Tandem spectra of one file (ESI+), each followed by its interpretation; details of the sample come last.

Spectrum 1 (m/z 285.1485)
strong (>30%): 107.0492 [C7H7O+] 133.0650 [C9H9O+] 171.0804 [C12H11O+]
medium (5-30%): 147.0805 [C10H11O+] 159.0805 [C11H11O+] 121.0650 [C8H9O+] 267.1379 [C18H19O2+ (H2O lost)] 108.0524 135.0805 [C9H11O+] 134.0684 173.0966 [C12H13O+]
weak (<5%): 81.0699 [C6H9+] 127.0756 [C7H11O2+] 172.0839 249.1276 145.0649 160.0837 148.0839
Assignment: Composition C18H21O3+; not identified further. Estimated probability 1.00. Retention time: 193 s.

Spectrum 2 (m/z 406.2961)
strong (>30%): 406.2956 [C24H40NO4+ (precursor)]
medium (5-30%): 353.2477 [C24H33O2+ (2 H2O + NH3 lost)] 388.2863 [C24H38NO3+ (H2O lost)] 95.0855 [C7H11+] 371.2658 389.2827 81.0700 [C6H9+] 126.0222 159.1167 [C12H15+] 157.1012 [C12H13+] 107.0856 [C8H11+] 86.0964 [C5H12N+] 93.0700 [C7H9+] 147.1171 [C11H15+] 131.0874 145.1031 105.0700 [C8H9+] 121.1014 [C9H13+]
Assignment: Composition C24H40NO4+; not identified further. Class: Steroids and steroid derivatives. Estimated probability 0.97. Retention time: 194 s.

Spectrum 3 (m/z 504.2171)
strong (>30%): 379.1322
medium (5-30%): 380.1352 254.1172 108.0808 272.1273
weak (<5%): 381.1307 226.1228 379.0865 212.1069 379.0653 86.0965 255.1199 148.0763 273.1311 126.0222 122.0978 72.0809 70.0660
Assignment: Not annotated. Retention time: 193 s.

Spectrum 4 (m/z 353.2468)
strong (>30%): 353.2473 [C24H33O2+ (precursor)] 229.1221 [C15H17O2+]
medium (5-30%): 211.1480 [C16H19+] 335.2362 [C24H31O+ (H2O lost)] 159.1169 [C12H15+] 230.1259 211.1124 [C15H15O+] 95.0855 [C7H11+] 271.1691 [C18H23O2+ (C6H10 lost)] 129.0702 [C10H9+] 145.1017 [C11H13+] 109.1024 [C8H13+] 253.1938 [C19H25+] 107.0855 [C8H11+] 119.0857 [C9H11+] 133.1030 253.1586 [C18H21O+] 157.1015 [C12H13+]
Assignment: Ion formula probably C24H33O2+. Estimated probability 0.80. Retention time: 186 s.

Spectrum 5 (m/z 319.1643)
strong (>30%): 166.0863 [C9H12NO2+] 148.0759 [C9H10NO+] 194.0815 [C10H12NO3+]
medium (5-30%): 273.1593 [C16H21N2O2+ (CH2O2 lost)] 168.1020 [C9H14NO2+] 150.0915 [C9H12NO+] 178.0864 [C10H12NO2+] 301.1536 [C17H21N2O3+ (H2O lost)] 108.0809 [C7H10N+] 167.0898 126.0915 [C7H12NO+] 149.0790 275.1750 [C16H23N2O2+ (CO2 lost)] 195.0849 303.1691 196.0972 [C10H14NO3+] 124.0759 [C7H10NO+] 136.0760 [C8H10NO+]
Assignment: Likely formula C17H22N2O4 ([M+H]+, ion C17H23N2O4+). Estimated probability 0.94. Retention time: 190 s.

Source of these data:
Sample origin: Mus musculus
Acquired on: Q-Exactive
Preparation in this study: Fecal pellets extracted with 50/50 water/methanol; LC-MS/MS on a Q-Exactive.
Extract: 50/50 water/methanol
Cage: 10
Treatment: intermittent hypoxia (IHH)
Genotype: LDLR knockout
Medium: high-fat diet
Latitude and longitude as deposited: 32.84 N, 117.26 W
Material: feces
Time: collection 7
Dose: 4 weeks
Setting: In chamber
Data set: Mouse Fecal Metabolites
MassIVE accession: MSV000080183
